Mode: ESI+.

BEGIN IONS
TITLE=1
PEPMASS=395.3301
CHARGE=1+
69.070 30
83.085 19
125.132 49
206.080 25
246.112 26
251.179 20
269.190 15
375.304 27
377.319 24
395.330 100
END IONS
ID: The ion is C28H43O+. It comes off at 15.7 min.
Peak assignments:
  395.330: C28H43O+ precursor
  377.319: C28H41+ (H2O lost)
  269.190: C19H25O+
  251.179: C19H23+
  125.132: C9H17+
  83.085: C6H11+
  69.070: C5H9+

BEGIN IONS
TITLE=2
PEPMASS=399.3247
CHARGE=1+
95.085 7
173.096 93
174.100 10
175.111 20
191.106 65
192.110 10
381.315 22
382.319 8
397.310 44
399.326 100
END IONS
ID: Ion C27H43O2+, likely [M+H]+ of C27H42O2; structure open. It comes off at 15.0 min.
Peak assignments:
  399.326: C27H43O2+ precursor
  381.315: C27H41O+ (H2O lost)
  191.106: C12H15O2+
  175.111: C12H15O+
  173.096: C12H13O+
  95.085: C7H11+
Chance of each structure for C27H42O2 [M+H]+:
  CC(C)CCCC(C)C1CCC2C3=C(CCC21C)C1(C)CCC(O)CC1=CC3=O, p=0.44
  CC1=C(C=CC2=CCCC3(C)C2CCC3C(C)CCCC(C)C)CC(O)CC1=O, p=0.06
  not listed, p=0.50

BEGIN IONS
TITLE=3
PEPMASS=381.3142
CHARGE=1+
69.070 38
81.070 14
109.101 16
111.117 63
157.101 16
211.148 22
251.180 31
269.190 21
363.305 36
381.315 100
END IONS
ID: The ion is C27H41O+. It comes off at 15.1 min.
Peak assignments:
  381.315: C27H41O+ precursor
  363.305: C27H39+ (H2O lost)
  269.190: C19H25O+
  251.180: C19H23+
  211.148: C16H19+
  157.101: C12H13+
  111.117: C8H15+
  109.101: C8H13+
  81.070: C6H9+
  69.070: C5H9+

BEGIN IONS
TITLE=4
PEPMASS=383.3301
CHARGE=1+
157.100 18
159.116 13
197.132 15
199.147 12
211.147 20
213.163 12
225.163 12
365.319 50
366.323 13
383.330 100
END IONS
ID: The ion is C27H43O+. It comes off at 15.8 min.
Peak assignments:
  383.330: C27H43O+ precursor
  365.319: C27H41+ (H2O lost)
  225.163: C17H21+
  213.163: C16H21+
  211.147: C16H19+
  199.147: C15H19+
  197.132: C15H17+
  159.116: C12H15+
  157.100: C12H13+
Chance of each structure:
  CC(C)CCCC(C)C1CC=C2C3=C(CCC21C)C1(C)CCC(O)CC1=CC3 as [M+H]+, p=0.08
  CC(C)CCCC(C)C1CCC2C3C(O)C=C4CC(O)CCC4(C)C3CC(O)C12C as [M+H-2H2O]+, p=0.06
  not listed, p=0.86

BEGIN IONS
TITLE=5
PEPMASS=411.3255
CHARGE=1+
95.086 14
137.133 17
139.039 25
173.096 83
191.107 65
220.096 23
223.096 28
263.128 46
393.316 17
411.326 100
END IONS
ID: The ion is C28H43O2+. It comes off at 15.1 min.
Peak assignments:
  411.326: C28H43O2+ precursor
  393.316: C28H41O+ (H2O lost)
  191.107: C12H15O2+
  173.096: C12H13O+
  95.086: C7H11+
Chance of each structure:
  Ergosterol peroxide, CC(C)C(C)C=CC(C)C1CCC2C1(C)CCC1C23C=CC2(CC(O)CCC12C)OO3 as [M+H-H2O]+, p=0.30
  (6alpha,22E)-6-Hydroxy-4,7,22-ergostatrien-3-one, CC(C)C(C)C=CC(C)C1CCC2C3=CC(O)C4=CC(=O)CCC4(C)C3CCC21C as [M+H]+, p=0.07
  cyathisterone, CC(C)C(C)C=CC(C)C1CCC2C3=CC(=O)C4CC(=O)CCC4(C)C3CCC21C as [M+H]+, p=0.04
  not listed, p=0.59

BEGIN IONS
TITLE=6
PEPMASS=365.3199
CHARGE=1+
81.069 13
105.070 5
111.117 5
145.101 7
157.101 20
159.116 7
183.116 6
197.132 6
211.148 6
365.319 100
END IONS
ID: Ion C27H41+, likely [M+H-2H2O]+ of C27H44O2; structure open. Likely class: Steroids and steroid derivatives. It comes off at 17.9 min.
Peak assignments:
  365.319: C27H41+ precursor
  211.148: C16H19+
  197.132: C15H17+
  183.116: C14H15+
  159.116: C12H15+
  157.101: C12H13+
  145.101: C11H13+
  111.117: C8H15+
  105.070: C8H9+
  81.069: C6H9+
Chance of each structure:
  alfacalcidol, C=C1C(=CC=C2CCCC3(C)C2CCC3C(C)CCCC(C)C)CC(O)CC1O as [M+H-2H2O]+, p=0.27
  CC(C)CCCC(C)C1CCC2C3C=CC4=CC(O)CC(O)C4(C)C3CCC12C as [M+H-2H2O]+, p=0.09
  CC(C)CCCC(C)C1CCC2C3=CC=C4CC(O)(O)CCC4(C)C3CCC21C as [M+H-2H2O]+, p=0.06
  cholesta-5,7-dien-3beta,25-diol, CC(CCCC(C)(C)O)C1CCC2C3=CC=C4CC(O)CCC4(C)C3CCC21C as [M+H-2H2O]+, p=0.05
  CC(C)CCCC(C)C1CCC2C3=CC=C4C=CC=CC4(C)C3CCC21C as [M+H]+, p=0.05
  not listed, p=0.48

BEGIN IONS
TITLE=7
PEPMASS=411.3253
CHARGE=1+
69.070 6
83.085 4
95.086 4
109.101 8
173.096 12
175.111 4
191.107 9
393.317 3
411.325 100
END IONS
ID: The ion is C28H43O2+. It comes off at 15.7 min.
Peak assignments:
  411.325: C28H43O2+ precursor
  393.317: C28H41O+ (H2O lost)
  191.107: C12H15O2+
  175.111: C12H15O+
  173.096: C12H13O+
  109.101: C8H13+
  95.086: C7H11+
  83.085: C6H11+
  69.070: C5H9+

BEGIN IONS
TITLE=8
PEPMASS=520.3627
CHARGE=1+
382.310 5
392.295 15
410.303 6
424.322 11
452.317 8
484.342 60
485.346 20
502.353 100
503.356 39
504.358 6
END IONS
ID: Ion formula probably C30H50NO6+. It comes off at 15.8 min.
Peak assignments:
  502.353: C30H48NO5+ (H2O lost)
  484.342: C30H46NO4+ (2 H2O lost)
  452.317: C29H42NO3+ (CH8O3 lost)
  424.322: C28H42NO2+ (C2H8O4 lost)
  410.303: C27H40NO2+
  392.295: C27H38NO+
  382.310: C26H40NO+

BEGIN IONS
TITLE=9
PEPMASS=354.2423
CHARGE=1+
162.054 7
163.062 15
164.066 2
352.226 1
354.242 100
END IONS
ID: Ion C23H32NO2+, likely [M+H]+ of C23H31NO2; structure open. It comes off at 15.4 min.
Peak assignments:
  354.242: C23H32NO2+ precursor
  162.054: C9H8NO2+
Chance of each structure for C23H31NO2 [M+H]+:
  CC1CCC2C(C)(C)CCCC23Oc2c(ccc4c2CNC4=O)CC13C, p=0.13
  CC1=CCCC2C1(C)CCC(C)C2(C)Cc1cc(O)cc2nc(C)oc12, p=0.12
  not listed, p=0.75

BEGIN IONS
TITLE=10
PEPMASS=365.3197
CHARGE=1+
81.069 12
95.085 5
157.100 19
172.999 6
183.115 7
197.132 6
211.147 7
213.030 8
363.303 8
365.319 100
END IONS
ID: The ion is C27H41+. It comes off at 15.7 min.
Peak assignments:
  365.319: C27H41+ precursor
  211.147: C16H19+
  197.132: C15H17+
  183.115: C14H15+
  157.100: C12H13+
  95.085: C7H11+
  81.069: C6H9+

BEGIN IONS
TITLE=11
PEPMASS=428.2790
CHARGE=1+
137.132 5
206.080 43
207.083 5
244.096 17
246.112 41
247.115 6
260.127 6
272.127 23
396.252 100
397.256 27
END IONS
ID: Ion C26H38NO4+, likely [M+H]+ of C26H37NO4; structure open. It comes off at 15.8 min.
Peak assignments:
  396.252: C25H34NO3+ (CH4O lost)
  272.127: C16H18NO3+
  260.127: C15H18NO3+
  246.112: C14H16NO3+
  244.096: C14H14NO3+
  206.080: C11H12NO3+

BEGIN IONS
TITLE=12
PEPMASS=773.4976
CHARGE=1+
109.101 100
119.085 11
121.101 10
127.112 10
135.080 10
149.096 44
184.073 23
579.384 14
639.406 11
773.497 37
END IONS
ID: Ion C48H69O8+, likely [M+H]+ of C48H68O8; structure open. Likely class: Prenol lipids. It comes off at 15.2 min.
Peak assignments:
  773.497: C48H69O8+ precursor
  639.406: C42H55O5+
  149.096: C10H13O+
  135.080: C9H11O+
  127.112: C8H15O+
  121.101: C9H13+
  119.085: C9H11+
  109.101: C8H13+
Chance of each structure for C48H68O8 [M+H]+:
  19'-Hexanoyloxyfucoxanthin, CCCCCC(=O)OCC(C=C=C1C(C)(C)CC(OC(C)=O)CC1(C)O)=CC=CC(C)=CC=CC=C(C)C=CC=C(C)C(=O)CC12OC1(C)CC(O)CC2(C)C, p=0.44
  CCCCCC(=O)OCC(=CC=CC(C)=CC=CC=C(C)C=CC=C(C)C=C=C1C(C)(C)CC(OC(C)=O)CC1(C)O)C(=O)CC12OC1(C)CC(O)CC2(C)C, p=0.06
  not listed, p=0.50

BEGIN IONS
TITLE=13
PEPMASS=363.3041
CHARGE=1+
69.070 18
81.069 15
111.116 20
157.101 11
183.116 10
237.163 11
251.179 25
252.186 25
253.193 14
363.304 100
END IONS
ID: The ion is C27H39+. Likely class: Steroids and steroid derivatives. It comes off at 17.4 min.
Peak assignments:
  363.304: C27H39+ precursor
  253.193: C19H25+
  251.179: C19H23+
  237.163: C18H21+
  183.116: C14H15+
  157.101: C12H13+
  111.116: C8H15+
  81.069: C6H9+
  69.070: C5H9+

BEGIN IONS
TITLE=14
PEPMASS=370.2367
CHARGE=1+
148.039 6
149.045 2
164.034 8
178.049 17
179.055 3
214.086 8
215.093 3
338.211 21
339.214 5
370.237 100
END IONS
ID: Ion C23H32NO3+, likely [M+H]+ of C23H31NO3; structure open. It comes off at 14.4 min.
Peak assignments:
  370.237: C23H32NO3+ precursor
  338.211: C22H28NO2+ (CH4O lost)
  214.086: C13H12NO2+
  178.049: C9H8NO3+
  164.034: C8H6NO3+
  148.039: C8H6NO2+

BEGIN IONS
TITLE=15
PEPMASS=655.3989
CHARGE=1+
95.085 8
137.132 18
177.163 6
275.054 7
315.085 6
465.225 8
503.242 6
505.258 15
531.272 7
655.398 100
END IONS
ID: Ion C42H55O6+, likely [M+H]+ of C42H54O6; structure open. It comes off at 17.5 min.
Peak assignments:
  531.272: C33H39O6+
  505.258: C31H37O6+
  503.242: C31H35O6+
  465.225: C28H33O6+
  315.085: C17H15O6+
  275.054: C14H11O6+
  95.085: C7H11+
Chance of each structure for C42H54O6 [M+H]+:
  C=C1CCCC2C1(C)CCC(C)C2(C)CC1=C(O)c2c(oc3c(CC4(C)C(C)CCC5(C)C(=C)CCCC54)c(O)c(O)cc23)C(=O)C1=O, p=0.11
  C=C1CCCC2C1(C)CCC(C)C2(C)CC1=C(O)C(C2=CC(=O)C(=O)C(CC3(C)C(C)CCC4(C)C(=C)CCCC43)=C2O)=CC(=O)C1=O, p=0.04
  not listed, p=0.85

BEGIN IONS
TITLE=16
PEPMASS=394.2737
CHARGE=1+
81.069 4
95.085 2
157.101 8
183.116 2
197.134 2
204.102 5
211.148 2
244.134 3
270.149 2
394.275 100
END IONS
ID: The ion is C26H36NO2+. It comes off at 16.9 min.
Peak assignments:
  394.275: C26H36NO2+ precursor
  270.149: C17H20NO2+
  244.134: C15H18NO2+
  211.148: C16H19+
  204.102: C12H14NO2+
  197.134: C15H17+
  183.116: C14H15+
  157.101: C12H13+
  95.085: C7H11+
  81.069: C6H9+

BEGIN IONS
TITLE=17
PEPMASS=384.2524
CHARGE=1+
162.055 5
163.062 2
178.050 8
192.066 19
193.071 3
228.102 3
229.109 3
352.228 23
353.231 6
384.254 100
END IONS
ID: Ion C24H34NO3+, likely [M+H]+ of C24H33NO3; structure open. It comes off at 14.7 min.
Peak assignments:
  384.254: C24H34NO3+ precursor
  352.228: C23H30NO2+ (CH4O lost)
  228.102: C14H14NO2+
  192.066: C10H10NO3+
  178.050: C9H8NO3+
  162.055: C9H8NO2+

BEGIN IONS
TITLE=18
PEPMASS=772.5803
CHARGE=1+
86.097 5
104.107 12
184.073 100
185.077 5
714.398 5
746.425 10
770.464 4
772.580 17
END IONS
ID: The ion is C43H83NO8P+. It comes off at 17.5 min.
Peak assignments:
  772.580: C43H83NO8P+ precursor
  184.073: C5H15NO4P+
  104.107: C5H14NO+
  86.097: C5H12N+

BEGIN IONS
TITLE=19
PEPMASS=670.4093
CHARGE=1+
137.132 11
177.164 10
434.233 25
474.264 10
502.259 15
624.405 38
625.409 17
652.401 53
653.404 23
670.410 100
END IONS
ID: Ion C42H56NO6+, likely [M+H]+ of C42H55NO6; structure open. It comes off at 15.5 min.
Peak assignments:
  670.410: C42H56NO6+ precursor
  652.401: C42H54NO5+ (H2O lost)
  624.405: C41H54NO4+ (CH2O2 lost)
  502.259: C31H36NO5+
  474.264: C30H36NO4+
  434.233: C27H32NO4+

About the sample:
Organism or sample type: Ircinia (sponge)
Method: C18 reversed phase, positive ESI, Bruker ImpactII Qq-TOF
Extract: dichloromethane-methanol (1:1)
Material: frozen sponge tissue
Setting: Solomon Islands
Study: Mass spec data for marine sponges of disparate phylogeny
Tags: Marine sponge, Natural products
MassIVE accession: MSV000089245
